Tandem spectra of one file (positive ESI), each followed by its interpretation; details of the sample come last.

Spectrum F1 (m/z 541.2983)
intense	86.096 [C5H12N+] / 127.087 [C6H11N2O+] / 155.082 [C7H11N2O2+] / 217.119 / 256.129 [C11H18N3O4+] / 274.140 [C11H20N3O5+]
moderate	183.149 [C10H19N2O+] / 199.108 [C9H15N2O3+] / 250.155 [C13H20N3O2+] / 268.166 [C13H22N3O3+] / 297.193 [C14H25N4O3+] / 325.187 [C15H25N4O4+] / 541.297 [C24H41N6O8+ (precursor)]
faint	212.104 [C9H14N3O3+] / 240.171 [C12H22N3O2+]
What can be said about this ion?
Ion C24H41N6O8+, likely [M+H]+ of C24H40N6O8; structure open. Likely class: Polypeptides. Confidence 0.98. Elutes at 2.8 min.

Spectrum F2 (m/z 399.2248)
intense	70.065 [C4H8N+] / 86.060 [C4H8NO+] / 127.086 [C6H11N2O+] / 143.081 [C6H11N2O2+] / 171.076 [C7H11N2O3+] / 229.155 [C11H21N2O3+]
moderate	86.096 [C5H12N+] / 116.070 [C5H10NO2+] / 155.081 [C7H11N2O2+] / 173.092 [C7H13N2O3+] / 183.149 [C10H19N2O+] / 199.144 [C10H19N2O2+] / 286.176 [C13H24N3O4+] / 399.224 [C18H31N4O6+ (precursor)]
What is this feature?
Ion C18H31N4O6+, likely [M+H]+ of C18H30N4O6; structure open. Confidence 0.99. Elutes at 2.8 min.

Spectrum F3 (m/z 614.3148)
intense	127.087 [C6H11N2O+] / 155.081 [C7H11N2O2+] / 187.071 [C7H11N2O4+] / 227.103 [C10H15N2O4+] / 284.125 / 302.135 / 359.156 [C14H23N4O7+] / 458.224 [C19H32N5O8+]
moderate	129.102 [C6H13N2O+] / 157.097 [C7H13N2O2+] / 199.108 [C9H15N2O3+] / 214.119 [C9H16N3O3+] / 245.113 [C10H17N2O5+] / 256.129 [C11H18N3O4+] / 313.187 [C14H25N4O4+] / 341.146 / 383.193 [C17H27N4O6+] / 614.312 [C26H44N7O10+ (precursor)]
faint	285.192 [C13H25N4O3+]
What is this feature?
Ion C26H44N7O10+, likely [M+H]+ of C26H43N7O10; structure open. Confidence 0.94. Elutes at 2.6 min.

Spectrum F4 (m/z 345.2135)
intense	72.081 [C4H10N+] / 86.096 [C5H12N+] / 129.102 [C6H13N2O+] / 132.065 [C5H10NO3+]
moderate	86.060 [C4H8NO+] / 143.118 [C7H15N2O+] / 175.108 [C7H15N2O3+] / 189.123 [C8H17N2O3+]
Annotation?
Ion C15H29N4O5+, likely [M+H]+ of C15H28N4O5; structure open. Likely class: Polypeptides. Confidence 0.96. Elutes at 2.7 min.
Chance of each structure for C15H28N4O5 [M+H]+: CCC(C)C(NC(=O)CN)C(=O)NC(C(=O)NCC(=O)O)C(C)C (in silico), p=7%; CCC(C)C(N)C(=O)NCC(=O)NC(C(=O)NCC(=O)O)C(C)C (in silico), p=6%; none of these, p=87%

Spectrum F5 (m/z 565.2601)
intense	74.060 [C3H8NO+] / 110.071 [C5H8N3+] / 120.081 [C8H10N+] / 132.066 [C5H10NO3+] / 159.077 [C6H11N2O3+] / 177.102 [C10H13N2O+] / 203.118 [C12H15N2O+] / 212.103 [C9H14N3O3+] / 230.114 [C9H16N3O4+] / 231.113 [C13H15N2O2+] / 269.125 [C11H17N4O4+] / 279.135 / 332.161 [C17H22N3O4+] / 379.196 [C17H31O9+] / 388.198 [C19H26N5O4+] / 406.209 / 416.193 / 434.203 [C20H28N5O6+]
moderate	86.060 [C4H8NO+] / 101.071 [C4H9N2O+] / 141.066 [C6H9N2O2+] / 176.103 [C6H14N3O3+] / 184.108 [C8H14N3O2+] / 185.092 [C8H13N2O3+] / 205.097 [C11H13N2O2+] / 241.130 [C10H17N4O3+] / 243.109 [C9H15N4O4+] / 262.119 [C13H16N3O3+] / 287.136 [C11H19N4O5+] / 288.135 [C15H18N3O3+] / 306.145 [C15H20N3O4+] / 308.159 / 345.156 / 371.172 / 389.183 [C19H25N4O5+] / 565.258 [C25H37N6O9+ (precursor)]
What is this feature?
Ion C25H37N6O9+, likely [M+H]+ of C25H36N6O9; structure open. Confidence 0.99. Elutes at 2.7 min.

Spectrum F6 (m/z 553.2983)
intense	127.086 [C6H11N2O+] / 155.081 [C7H11N2O2+] / 229.118 [C10H17N2O4+] / 286.140 [C12H20N3O5+]
moderate	86.096 [C5H12N+] / 132.065 [C5H10NO3+] / 183.149 [C10H19N2O+] / 250.155 [C13H20N3O2+] / 325.187 [C15H25N4O4+] / 422.241 / 553.303 [C25H41N6O8+ (precursor)]
faint	208.145 [C11H18N3O+] / 255.145 [C11H19N4O3+] / 268.166 [C13H22N3O3+] / 312.167 [C13H22N5O4+]
What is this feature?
Ion C25H41N6O8+, likely [M+H]+ of C25H40N6O8; structure open. Likely class: Polypeptides. Confidence 0.91. Elutes at 2.8 min.

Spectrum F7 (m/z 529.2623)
intense	86.096 [C5H12N+] / 127.087 [C6H11N2O+] / 187.108 [C8H15N2O3+] / 244.130 [C10H18N3O4+]
moderate	155.082 [C7H11N2O2+] / 343.162 [C14H23N4O6+] / 357.213
Which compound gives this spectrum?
Ion C22H37N6O9+, likely [M+H]+ of C22H36N6O9; structure open. Likely class: Polypeptides. Confidence 0.91. Elutes at 2.6 min.
Chance of each structure for C22H36N6O9 [M+H]+: CC(NC(=O)C1CCCN1C(=O)CNC(=O)C(NC(=O)C(CCC(=O)O)NC(=O)CN)C(C)C)C(=O)O (in silico), p=14%; none of these, p=86%

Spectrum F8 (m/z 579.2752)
intense	86.060 [C4H8NO+] / 120.080 [C8H10N+] / 132.065 [C5H10NO3+] / 171.076 [C7H11N2O3+] / 318.130 [C12H20N3O7+] / 450.232 [C19H33N5NaO6+] / 579.275 [C24H40N6NaO9+ (precursor)]
moderate	86.096 [C5H12N+] / 101.070 [C4H9N2O+] / 127.050 [C5H7N2O2+] / 129.101 [C6H13N2O+] / 143.081 [C6H11N2O2+] / 145.060 [C5H9N2O3+] / 177.102 [C10H13N2O+] / 203.118 [C12H15N2O+] / 205.097 [C11H13N2O2+] / 231.112 [C13H15N2O2+] / 242.113 [C10H16N3O4+] / 243.116 [C19H15+] / 244.118 / 250.153 [C11H21N3NaO2+] / 279.134 / 294.144 [C14H20N3O4+] / 307.174 / 335.169 / 353.179 / 374.175 / 375.154 / 402.178 / 420.192 / 448.185
faint	190.082 [C6H12N3O4+] / 203.100 [C6H16N2NaO4+] / 324.116 [C12H19N3NaO6+]
Annotation?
Ion C24H40N6NaO9+, likely [M+Na]+ of C24H40N6O9; structure open. Likely class: Polypeptides. This ion alone may not settle the call. Confidence 0.92. Elutes at 2.7 min.

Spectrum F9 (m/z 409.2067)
intense	252.096 [C9H15N3NaO4+] / 296.122 [C11H19N3NaO5+] / 409.206 [C17H30N4NaO6+ (precursor)]
moderate	155.043 [C4H8N2NaO3+] / 195.074 [C7H12N2NaO3+] / 199.069 [C6H12N2NaO4+] / 365.179 [C15H26N4NaO5+]
What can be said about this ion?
Ion C17H30N4NaO6+, likely [M+Na]+ of C17H30N4O6; structure open. This ion alone may not settle the call. Confidence 0.92. Elutes at 2.8 min.

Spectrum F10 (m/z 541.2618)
intense	169.134 [C9H17N2O+] / 173.092 [C7H13N2O3+] / 224.103 [C10H14N3O3+] / 270.109 [C11H16N3O5+] / 323.171 / 341.182 / 369.176 [C16H25N4O6+] / 426.198 [C18H28N5O7+]
moderate	115.087 [C5H11N2O+] / 116.071 [C5H10NO2+] / 127.050 [C5H7N2O2+] / 127.087 [C6H11N2O+] / 155.082 [C7H11N2O2+] / 187.108 [C8H15N2O3+] / 197.129 [C10H17N2O2+] / 252.098 [C11H14N3O4+] / 254.150 [C12H20N3O3+] / 272.161 [C12H22N3O4+] / 351.166 / 357.177 [C15H25N4O6+] / 369.216 / 380.193 [C17H26N5O5+] / 398.203 [C17H28N5O6+] / 408.188 [C18H26N5O6+] / 541.261 [C23H37N6O9+ (precursor)]
faint	72.081 [C4H10N+] / 242.114 [C10H16N3O4+] / 281.125 [C12H17N4O4+] / 284.124 [C12H18N3O5+] / 335.171
Identity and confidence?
Ion C23H37N6O9+, likely [M+H]+ of C23H36N6O9; structure open. Likely class: Polypeptides. Confidence 0.99. Elutes at 2.6 min.

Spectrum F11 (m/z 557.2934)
intense	72.081 [C4H10N+] / 127.087 [C6H11N2O+] / 245.114 / 302.135 [C12H20N3O6+]
moderate	129.102 [C6H13N2O+] / 155.082 [C7H11N2O2+] / 157.097 [C7H13N2O2+] / 215.140 [C10H19N2O3+] / 313.187 [C14H25N4O4+] / 401.204 [C17H29N4O7+] / 557.293 [C24H41N6O9+ (precursor)]
faint	284.125 [C12H18N3O5+]
Identity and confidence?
Ion C24H41N6O9+, likely [M+H]+ of C24H40N6O9; structure open. Likely class: Polypeptides. Confidence 0.98. Elutes at 2.7 min.
Chance of each structure for C24H40N6O9 [M+H]+: CC(C)C(NC(=O)CN)C(=O)NC(C(=O)NCC(=O)N1CCCC1C(=O)NC(CCC(=O)O)C(=O)O)C(C)C (in silico), p=13%; CC(C)C(N)C(=O)NCC(=O)NC(C(=O)NCC(=O)N1CCCC1C(=O)NC(CCC(=O)O)C(=O)O)C(C)C (in silico), p=4%; none of these, p=83%

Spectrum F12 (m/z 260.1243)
intense	86.060 [C4H8NO+]
moderate	68.049 [C4H6N+] / 143.082 [C6H11N2O2+]
faint	171.077 [C7H11N2O3+]
What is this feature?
Ion formula C10H18N3O5+; adduct and structure open. Confidence 1.00. Elutes at 2.7 min.

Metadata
Sample origin: Burkholderia
MS platform: Orbitrap ID-X
Run details: extract: methanol pellet extraction; method: Orbitrap ID-X LC-MS/MS; medium: 2S4G
Title: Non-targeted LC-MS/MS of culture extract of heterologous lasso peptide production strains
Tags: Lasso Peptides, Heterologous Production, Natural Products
